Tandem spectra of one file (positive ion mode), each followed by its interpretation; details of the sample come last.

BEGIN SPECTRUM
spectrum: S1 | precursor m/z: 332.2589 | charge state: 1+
91.054  100% <C7H7+> / 240.197  32% <C14H26NO2+ loss of C7H8> / 332.260  31% <C21H34NO2+ (precursor)> / 278.964  5%
END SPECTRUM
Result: Composition C21H34NO2+; not identified further. (p = 0.99). RT 375 s.

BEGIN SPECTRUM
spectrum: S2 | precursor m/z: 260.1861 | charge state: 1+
86.060  100% <C4H8NO+ loss of C9H18O3> / 101.060  41% <C5H9O2+ loss of C8H17NO2> / 55.054  16% <C4H7+> / 118.086  12% <C5H12NO2+ loss of C8H14O2> / 130.050  9% /
59.049  7% <C3H7O+> / 100.076  5% <C5H10NO+ loss of C8H16O3> / 97.101  5% / 69.033  4% <C4H5O+ loss of C9H21NO3> / 125.096  3% <C8H13O+ loss of C5H13NO3>
END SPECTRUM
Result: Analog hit: Val-C9:0 | CCCCCCCCC(=O)NC(C(=O)O)C(C)C | [M+H]+ | delta +1.9793 | +O -CH2. That gives C13H25NO4 ([M+H]+). The scaffold is a hypothesis. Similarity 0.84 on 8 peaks. RT 375 s.

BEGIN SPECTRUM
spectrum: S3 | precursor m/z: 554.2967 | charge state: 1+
332.222  100% <C20H30NO3+> / 494.275  89% <C26H40NO8+ loss of C2H4O2> / 98.060  68% <C5H8NO+> / 154.086  29% <C8H12NO2+> / 476.264  15% <C26H38NO7+ loss of C2H6O3> /
208.133  12% <C12H18NO2+> / 268.154  12% <C14H22NO4+> / 458.255  12% <C26H36NO6+ loss of C2H8O4> / 150.091  11% <C9H12NO+> / 159.117  9% <C12H15+> /
99.044  8% <C5H7O2+> / 107.085  8% <C8H11+> / 128.107  8% <C7H14NO+> / 105.070  8% <C8H9+> / 554.295  7% <C28H44NO10+ (precursor)> /
145.101  7% <C11H13+> / 110.096  7% <C7H12N+> / 123.080  7% <C8H11O+> / 93.070  6% <C7H9+> / 95.085  6% <C7H11+> /
81.033  6% <C5H5O+> / 85.028  6% <C4H5O2+> / 119.085  6% <C9H11+> / 446.254  6% <C25H36NO6+ loss of C3H8O4> / 314.212  5% <C20H28NO2+> /
81.070  5% <C6H9+> / 392.244  5% <C22H34NO5+ loss of C6H10O5> / 180.139  5% <C11H18NO+> / 95.049  5% <C6H7O+> / 173.133  5% <C13H17+> /
147.117  5% <C11H15+> / 133.101  5% / 440.244  5% <C26H34NO5+ loss of C2H10O5> / 145.050  5% <C6H9O4+> / 157.101  4% <C12H13+> /
343.191  4% <C21H27O4+>
END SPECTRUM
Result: Composition C28H44NO10+; not identified further. (p = 0.99). RT 381 s.

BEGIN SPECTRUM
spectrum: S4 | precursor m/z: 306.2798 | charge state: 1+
91.054  100% <C7H7+> / 58.065  30% <C3H8N+> / 214.217  20% <C13H28NO+ loss of C7H8> / 306.280  20% <C20H36NO+ (precursor)> / 235.060  8% /
70.886  5% / 136.146  5%
END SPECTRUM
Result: Likely formula C20H36NO ([M]+, ion C20H36NO+). Likely class: Benzene and substituted derivatives. (p = 0.83). RT 390 s.
Candidates for C20H36NO [M]+, with the chance of each: CCCCCCCCCCCC[N+](C)(O)Cc1ccccc1 (in silico): 0.07; C[N+](C)(CCCCCCCCCCCO)Cc1ccccc1 (in silico): 0.06; none of these: 0.87

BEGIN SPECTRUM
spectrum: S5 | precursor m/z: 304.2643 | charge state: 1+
91.054  100% <C7H7+> / 58.065  43% <C3H8N+> / 212.202  31% <C13H26NO+ loss of C7H8> / 304.265  25% <C20H34NO+ (precursor)> / 226.894  9% /
208.884  5%
END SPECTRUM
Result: Likely formula C20H34NO ([M]+, ion C20H34NO+). Likely class: Benzene and substituted derivatives. (p = 0.95). RT 395 s.
Candidates for C20H34NO [M]+, with the chance of each: CC(=O)CCCCCCCCC[N+](C)(C)Cc1ccccc1 (in silico): 0.22; none of these: 0.78

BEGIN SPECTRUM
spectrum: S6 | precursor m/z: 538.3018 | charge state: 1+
478.279  100% <C26H40NO7+ loss of C2H4O2> / 98.060  73% <C5H8NO+> / 316.227  73% <C20H30NO2+> / 154.086  52% <C8H12NO2+> / 460.269  32% <C26H38NO6+ loss of C2H6O3> /
268.155  28% <C14H22NO4+> / 128.107  24% <C7H14NO+> / 208.133  23% <C12H18NO2+> / 442.259  22% <C26H36NO5+ loss of C2H8O4> / 110.096  20% <C7H12N+> /
180.138  20% <C11H18NO+> / 398.269  13% <C25H36NO3+ loss of C3H8O6> / 159.117  12% <C12H15+> / 161.133  12% <C12H17+> / 147.117  11% <C11H15+> /
99.044  11% <C5H7O2+> / 107.085  10% <C8H11+> / 145.101  10% <C11H13+> / 119.085  10% <C9H11+> / 298.217  9% <C20H28NO+> /
185.133  9% <C14H17+> / 141.055  9% <C7H9O3+> / 93.070  9% <C7H9+> / 81.033  9% <C5H5O+> / 85.028  8% <C4H5O2+> /
376.249  8% <C22H34NO4+ loss of C6H10O5> / 290.212  8% <C18H28NO2+> / 150.091  8% <C9H12NO+> / 327.196  8% <C21H27O3+> / 81.070  7% <C6H9+> /
199.148  7% <C15H19+> / 121.101  7% <C9H13+> / 424.248  7% <C26H34NO4+ loss of C2H10O5> / 145.049  7% <C6H9O4+> / 157.101  7% <C12H13+> /
201.164  7% <C15H21+>
END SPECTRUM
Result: Likely formula C28H43NO9 ([M+H]+, ion C28H44NO9+). (p = 0.95). RT 411 s.
Candidates for C28H43NO9 [M+H]+, with the chance of each: CC(=O)OC(C)C=CC(=O)NC1CC(C)C(CC=C(C)C=CC2CC(O)(CO)CC(CC(=O)O)O2)OC1C (in silico): 0.06; CCC(=O)OC(C)C=CC(=O)NC1CC(C)C(CC=C(C)C=CC2OC(C)(O)C(O)C3(CO3)C2O)OC1C: 0.06; CC(=O)OC(C)C=CC(=O)NC1CC(C)C(CC=C(C)C=CC2OC(CC(=O)O)CC(CO)C2O)OC1C: 0.04; none of these: 0.84

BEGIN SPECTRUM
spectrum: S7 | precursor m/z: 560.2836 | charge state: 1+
398.230  100% <C22H33NNaO4+ loss of C6H10O5> / 560.283  74% <C28H43NNaO9+ (precursor)> / 338.208  46% <C20H29NNaO2+> / 500.262  27% <C26H39NNaO7+ loss of C2H4O2> / 430.220  25% <C22H33NNaO6+ loss of C6H10O3> /
316.227  13% <C20H30NO2+> / 185.042  12% <C6H10NaO5+> / 458.252  9% / 394.236  9% / 456.272  8% <C25H39NNaO5+ loss of C3H4O4> /
328.188  5% <C18H27NNaO3+> / 478.279  5% / 98.060  5% <C5H8NO+> / 398.291  4% / 324.194  3% /
208.133  3% / 420.249  3%
END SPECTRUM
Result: Likely formula C28H43NO9 ([M+Na]+, ion C28H43NNaO9+). (p = 1.00). RT 411 s.
Candidates for C28H43NO9 [M+Na]+, with the chance of each: CC(=O)OC(C)C=CC(=O)NC1CC(C)C(CC=C(C)C=CC2CC(O)(CO)CC(CC(=O)O)O2)OC1C (in silico): 0.12; CC(=O)OC(C)C=CC(=O)NC1CC(C)C(CC=C(C)C=CC2CC(C)(O)CC(O)(CC(=O)O)O2)OC1C: 0.09; COC(=O)CC1CC(O)C(O)C(C=CC(C)=CCC2OC(C)C(NC(=O)C=CC(C)OC(C)=O)CC2C)O1: 0.03; none of these: 0.76

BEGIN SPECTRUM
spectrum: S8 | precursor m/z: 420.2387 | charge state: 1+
128.107  100% <C7H14NO+> / 98.060  72% <C5H8NO+> / 360.218  66% <C21H30NO4+ loss of C2H4O2> / 145.101  58% <C11H13+> / 154.086  54% <C8H12NO2+> /
110.096  51% <C7H12N+> / 159.117  41% <C12H15+> / 185.133  23% <C14H17+> / 180.138  22% <C11H18NO+> / 187.112  16% <C13H15O+> /
69.070  16% <C5H9+> / 105.070  16% <C8H9+> / 93.070  14% <C7H9+> / 99.044  13% <C5H7O2+> / 119.085  13% <C9H11+> /
205.123  12% / 157.101  12% <C12H13+> / 316.229  12% / 81.033  12% <C5H5O+> / 107.085  11% <C8H11+> /
245.155  10% / 199.148  9% <C15H19+> / 219.138  9% <C14H19O2+> / 342.207  8% <C21H28NO3+ loss of C2H6O3> / 143.086  8% <C11H11+> /
227.144  8% / 81.070  7% <C6H9+> / 133.101  7% / 74.060  7% <C3H8NO+> / 208.134  7% <C12H18NO2+> /
131.086  7% <C10H11+> / 136.076  7% <C8H10NO+> / 95.085  5% <C7H11+> / 122.096  5% <C8H12N+> / 268.155  5% <C14H22NO4+ loss of C9H12O2> /
171.116  5% <C13H15+>
END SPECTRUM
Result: Composition C23H34NO6+; not identified further. (p = 0.98). RT 432 s.

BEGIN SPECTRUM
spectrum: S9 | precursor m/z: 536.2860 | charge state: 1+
476.264  100% <C26H38NO7+ loss of C2H4O2> / 98.060  50% <C5H8NO+> / 318.206  22% <C19H28NO3+> / 154.086  22% <C8H12NO2+> / 208.133  16% <C12H18NO2+> /
446.254  10% <C25H36NO6+ loss of C3H6O3> / 268.154  9% <C14H22NO4+> / 150.091  8% <C9H12NO+> / 145.101  7% <C11H13+> / 99.044  6% <C5H7O2+> /
110.096  6% <C7H12N+> / 458.253  6% <C26H36NO6+ loss of C2H6O3> / 107.085  6% <C8H11+> / 536.285  5% <C28H42NO9+ (precursor)> / 133.101  5% /
81.069  5% <C6H9+> / 95.049  5% <C6H7O+> / 105.069  5% <C8H9+> / 81.033  5% <C5H5O+> / 121.101  5% <C9H13+> /
119.085  5% <C9H11+> / 93.070  5% <C7H9+> / 141.054  5% <C7H9O3+> / 180.138  4% <C11H18NO+> / 128.107  4% <C7H14NO+> /
159.116  4% / 161.132  4% / 131.085  4% / 157.101  4% / 95.085  3% /
147.117  3% / 185.132  3% / 161.096  3%
END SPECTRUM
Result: Composition C28H42NO9+; not identified further. (p = 1.00). RT 444 s.

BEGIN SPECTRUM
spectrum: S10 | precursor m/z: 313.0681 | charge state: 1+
146.081  100% <C6H12NO3+ loss of C7H5NS2> / 167.994  78% <C7H6NS2+ loss of C6H11NO3> / 90.055  45% <C3H8NO2+> / 72.044  44% <C3H6NO+> / 224.020  15% <C10H10NOS2+ loss of C3H7NO2>
END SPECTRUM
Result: Likely formula C13H16N2O3S2 ([M+H]+, ion C13H17N2O3S2+). Likely class: Benzothiazoles. (p = 0.95). RT 452 s.

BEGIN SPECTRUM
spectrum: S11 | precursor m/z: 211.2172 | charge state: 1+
70.065  100% <C4H8N+ loss of C9H19N> / 211.217  96% <C13H27N2+ (precursor)> / 86.096  51% <C5H12N+ loss of C8H15N> / 98.060  36% / 138.128  8% <C9H16N+ loss of C4H11N> /
86.060  7% / 169.076  6% / 193.076  5% / 183.150  4% / 114.055  4% /
72.044  4% / 69.070  3% / 154.074  3% / 114.091  3% / 113.107  3% /
119.957  3% / 71.060  3% / 121.006  3%
END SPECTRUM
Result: Composition C13H27N2+; not identified further. (p = 0.98). RT 457 s.

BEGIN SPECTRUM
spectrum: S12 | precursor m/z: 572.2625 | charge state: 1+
512.241  100% <C26H39ClNO7+ loss of C2H4O2> / 98.060  63% <C5H8NO+> / 332.222  37% <C20H30NO3+> / 154.086  34% <C8H12NO2+> / 145.005  11% <C6H6ClO2+> /
268.155  11% <C14H22NO4+> / 208.133  9% <C12H18NO2+> / 494.230  9% <C26H37ClNO6+ loss of C2H6O3> / 150.091  9% <C9H12NO+> / 110.096  9% <C7H12N+> /
159.117  8% <C12H15+> / 440.244  7% <C26H34NO5+ loss of C2H9ClO4> / 572.264  7% <C28H43ClNO9+ (precursor)> / 128.107  7% <C7H14NO+> / 99.044  7% <C5H7O2+> /
95.085  6% <C7H11+> / 173.132  6% <C13H17+> / 133.101  6% / 145.101  6% <C11H13+> / 180.138  6% <C11H18NO+> /
105.070  5% <C8H9+> / 107.085  5% <C8H11+> / 119.085  5% <C9H11+> / 93.070  5% <C7H9+> / 81.070  5% <C6H9+> /
350.234  5% <C20H32NO4+> / 95.049  5% <C6H7O+> / 476.220  5% <C26H35ClNO5+ loss of C2H8O4> / 343.190  4% <C21H27O4+> / 81.033  4% <C5H5O+> /
97.065  4% <C6H9O+> / 325.180  4% / 123.080  4% <C8H11O+> / 157.101  4% / 79.054  4% /
136.076  4%
END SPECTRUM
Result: Likely formula C28H42ClNO9 ([M+H]+, ion C28H43ClNO9+). (p = 0.93). RT 461 s.
Candidates for C28H42ClNO9 [M+H]+, with the chance of each: Thailanstatin B, CC(=O)OC(C)C=CC(=O)NC1CC(C)C(CC=C(C)C=CC2OC(CC(=O)O)CC(O)(CCl)C2O)OC1C: 0.56; none of these: 0.44

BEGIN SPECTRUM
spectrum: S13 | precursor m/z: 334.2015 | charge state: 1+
98.060  100% <C5H8NO+> / 334.201  27% <C19H28NO4+ (precursor)> / 79.054  18% <C6H7+> / 81.069  18% <C6H9+> / 133.101  16% /
161.096  14% <C11H13O+ loss of C8H15NO3> / 173.132  12% <C13H17+ loss of C6H11NO4> / 119.085  12% <C9H11+> / 97.064  8% <C6H9O+> / 93.069  8% <C7H9+> /
107.085  8% <C8H11+> / 95.085  7% <C7H11+> / 159.116  7% <C12H15+ loss of C7H13NO4> / 105.069  7% <C8H9+> / 143.085  6% <C11H11+ loss of C8H17NO4> /
111.080  6% <C7H11O+> / 154.086  5% <C8H12NO2+ loss of C11H16O2> / 131.085  5% <C10H11+> / 121.064  4% <C8H9O+> / 107.049  4% <C7H7O+> /
137.096  4% <C9H13O+ loss of C10H15NO3> / 145.101  4% / 81.033  4% / 147.080  4% / 91.054  4% /
121.100  3% / 123.080  3%
END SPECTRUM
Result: Composition C19H28NO4+; not identified further. (p = 1.00). RT 469 s.

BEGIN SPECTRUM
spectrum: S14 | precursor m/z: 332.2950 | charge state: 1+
91.054  100% <C7H7+> / 332.296  27% <C22H38NO+ (precursor)> / 240.233  26% <C15H30NO+ loss of C7H8> / 225.008  3% / 91.021  3%
END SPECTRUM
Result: Composition C22H38NO+; not identified further. (p = 0.99). RT 469 s.
Candidates for C22H37NO [M+H]+, with the chance of each: N-Benzylpentadecanamide, CCCCCCCCCCCCCCC(=O)NCc1ccccc1: 0.14; CC(C)CCC1(CCNCc2ccccc2)CCOC(C(C)C)C1: 0.03; none of these: 0.83

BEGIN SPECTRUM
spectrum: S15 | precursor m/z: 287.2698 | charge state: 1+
70.065  100% <C4H8N+> / 240.232  61% <C15H30NO+ loss of CH5NO> / 58.065  31% <C3H8N+> / 88.075  27% <C4H10NO+ loss of C12H25NO> / 269.259  11% <C16H33N2O+ loss of H2O> /
57.070  8% <C4H9+> / 270.244  4% / 95.085  3% / 87.091  3%
END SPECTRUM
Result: Likely formula C16H34N2O2 ([M+H]+, ion C16H35N2O2+). (p = 0.99). RT 473 s.

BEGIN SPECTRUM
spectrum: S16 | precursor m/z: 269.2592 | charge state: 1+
70.065  100% <C4H8N+ loss of C12H25NO> / 58.065  88% <C3H8N+> / 240.233  67% <C15H30NO+ loss of CH3N> / 57.070  20% <C4H9+> / 88.075  14% <C4H10NO+ loss of C12H23N> /
269.259  10% <C16H33N2O+ (precursor)> / 71.086  5% <C5H11+ loss of C11H22N2O> / 240.259  4% / 95.086  4%
END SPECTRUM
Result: Composition C16H33N2O+; not identified further. (p = 1.00). RT 473 s.

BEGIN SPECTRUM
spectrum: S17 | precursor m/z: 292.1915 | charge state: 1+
98.060  100% <C5H8NO+ loss of C12H18O2> / 292.192  25% <C17H26NO3+ (precursor)> / 159.117  19% <C12H15+ loss of C5H11NO3> / 95.085  19% <C7H11+ loss of C10H15NO3> / 107.085  15% <C8H11+ loss of C9H15NO3> /
119.085  13% <C9H11+ loss of C8H15NO3> / 97.065  12% <C6H9O+ loss of C11H17NO2> / 93.070  11% <C7H9+ loss of C10H17NO3> / 109.101  10% <C8H13+ loss of C9H13NO3> / 81.070  7% <C6H9+> /
123.080  7% <C8H11O+ loss of C9H15NO2> / 121.101  7% <C9H13+ loss of C8H13NO3> / 133.101  6% / 137.096  6% <C9H13O+ loss of C8H13NO2> / 135.116  6% <C10H15+ loss of C7H11NO3> /
67.054  5% <C5H7+> / 144.093  5% / 71.049  4% <C4H7O+> / 81.033  4% <C5H5O+> / 105.070  4% <C8H9+ loss of C9H17NO3> /
91.054  4% <C7H7+> / 99.080  4% <C6H11O+ loss of C11H15NO2> / 135.080  4% / 99.044  4% / 177.127  4% /
208.132  3% / 95.049  3% / 69.070  3%
END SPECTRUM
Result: Composition C17H26NO3+; not identified further. (p = 1.00). RT 475 s.

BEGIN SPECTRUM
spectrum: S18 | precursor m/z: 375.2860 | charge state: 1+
115.086  100% <C5H11N2O+> / 70.065  48% <C4H8N+> / 116.070  13% <C5H10NO2+> / 141.066  5% <C6H9N2O2+> / 174.076  4% <C7H12NO4+> /
133.097  4%
END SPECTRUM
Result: Best ion formula, uncertain: C19H39N2O5+. (p = 0.51). RT 475 s.

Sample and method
Organism or sample type: Burkholderia
Instrument: Orbitrap ID-X
Sample: method: Orbitrap ID-X LC-MS/MS; extract: methanol pellet extraction
Dataset: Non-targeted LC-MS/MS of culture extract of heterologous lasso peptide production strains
